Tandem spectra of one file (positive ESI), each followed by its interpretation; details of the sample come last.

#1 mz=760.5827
(184.0730, 1000)
(490.2912, 183) = C24H45NO7P+
(120.0831, 160)
(104.1072, 133) = C5H14NO+
(507.6636, 133)
(83.0577, 130)
(611.0615, 128)
(183.1298, 122)
(305.1606, 122)
(450.7983, 120)
(507.8876, 112)
(724.0952, 112)
(185.0745, 110)
(248.1103, 109)
phosphatidylcholine; PC 34:1; C42H82NO8P; [M+H]+. Elutes at 6.2 min.

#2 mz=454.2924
(313.2728, 1000) = C19H37O3+ loss of C2H8NO4P
(282.2770, 833)
(314.2738, 329)
(98.9901, 160)
(239.2392, 154)
(412.8928, 148)
(123.1158, 142) = C9H15+
(269.1412, 140)
(315.2787, 126)
(83.0848, 118) = C6H11+
(117.0957, 118)
(221.2406, 118)
(95.0856, 114) = C7H11+
(89.0593, 110) = C4H9O2+
lysophosphatidylethanolamine; LPE 16:0; C21H44NO7P; [M+H]+. Branching and the place of the chain on the backbone are not determined. Elutes at 6.7 min.

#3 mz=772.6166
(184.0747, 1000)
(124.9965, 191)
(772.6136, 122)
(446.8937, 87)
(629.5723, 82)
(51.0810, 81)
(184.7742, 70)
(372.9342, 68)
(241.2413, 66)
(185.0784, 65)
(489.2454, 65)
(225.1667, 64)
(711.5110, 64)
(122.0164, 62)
[M+H]+ of PC O-36:2, C44H86NO7P (rule-based lipid annotation). Sum composition; the individual chains are not resolved. Elutes at 7.7 min.

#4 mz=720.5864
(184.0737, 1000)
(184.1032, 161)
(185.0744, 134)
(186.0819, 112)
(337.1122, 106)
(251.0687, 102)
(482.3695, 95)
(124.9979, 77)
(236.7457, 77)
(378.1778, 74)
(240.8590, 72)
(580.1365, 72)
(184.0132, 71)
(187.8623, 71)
[M+H]+ of PC O-32:0, C40H82NO7P (rule-based lipid annotation). Sum composition; the individual chains are not resolved. Elutes at 7.9 min.

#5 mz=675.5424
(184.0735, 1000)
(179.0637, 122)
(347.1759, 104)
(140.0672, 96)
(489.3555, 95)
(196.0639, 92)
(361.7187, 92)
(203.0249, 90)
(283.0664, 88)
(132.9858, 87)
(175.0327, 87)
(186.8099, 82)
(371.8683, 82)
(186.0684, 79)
SM 32:1;O2, C37H75N2O6P, [M+H]+; sphingomyelin by its class-specific fragments. Only the total of carbons and double bonds is known. Elutes at 7.9 min.

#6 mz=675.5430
(184.0732, 1000)
(346.7758, 112)
(379.1795, 107)
(247.2374, 103) = C13H31N2O2+
(186.0798, 102)
(133.0660, 96)
(148.8950, 96)
(503.3371, 96)
(185.0690, 95) = C4H14N2O4P+
(256.0699, 95)
(450.8995, 91)
(134.9991, 89)
(213.0652, 86)
(344.7465, 86)
Fragments are those of a sphingomyelin. Mass fits SM 32:1;O2, C37H75N2O6P, as [M+H]+. Elutes at 8.4 min.

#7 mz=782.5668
(184.0739, 1000)
(782.5648, 438) = C42H82NNaO8P+ precursor
(599.4965, 269)
(723.4893, 218) = C39H73NaO8P+ loss of C3H9N
(146.9809, 208) = C2H5NaO4P+
(724.4991, 157)
(86.0970, 114) = C5H12N+
(578.5182, 113)
(577.5182, 111)
(600.4951, 80) = C36H67NNaO4+ loss of C6H15O4P
(721.4811, 74)
(601.5104, 71)
(337.2734, 70)
(526.3391, 67)
Ion formula C42H82NNaO8P+; adduct and structure open. Likely class: Glycerophospholipids. Elutes at 9.0 min.

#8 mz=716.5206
(184.0745, 1000)
(339.3007, 118)
(121.1048, 101)
(575.5031, 99) = C37H67O4+ loss of C2H8NO4P
(128.9547, 93)
(712.5609, 80)
(323.9397, 78)
(98.9827, 77)
(477.3856, 74)
(104.1043, 72)
(576.5087, 72) = C33H71NO4P+ loss of C6H4O4
(146.9923, 71)
(125.0034, 69)
(399.2499, 69) = C18H40O7P+
Ion formula C39H75NO8P+; adduct and structure open. Elutes at 9.3 min.

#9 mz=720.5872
(184.0737, 1000)
(303.1430, 208)
(720.5917, 159) = C40H83NO7P+ precursor
(266.2857, 143) = C18H36N+
(333.1274, 123)
(355.0240, 123)
(415.2353, 121)
(229.9529, 119)
(229.0224, 117)
(358.7455, 117)
(184.0213, 114)
(194.9993, 114)
(313.8864, 114)
(359.2540, 114)
ether phosphatidylcholine; PC O-32:0; C40H82NO7P; [M+H]+. Sum composition; the individual chains are not resolved. Elutes at 10.1 min.

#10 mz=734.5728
(184.0735, 1000)
(185.0766, 187)
(339.2827, 146)
(216.9204, 113)
(734.5811, 106)
(340.2830, 99) = C20H38NO3+
(181.1372, 94)
(322.9716, 83)
(226.9528, 79)
(198.8662, 78)
(233.0228, 78)
(98.9829, 77)
(127.9839, 76)
(195.0081, 74)
Fragments are those of a phosphatidylcholine. Mass fits PC 32:0, C40H80NO8P, as [M+H]+. Elutes at 10.3 min.

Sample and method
Source: Homo sapiens
Acquired on: maXis
Sample: material: sputum; method: C18 reversed-phase, positive ESI, maXis qTOF
Title: Cross Sectional CF Sputum Samples
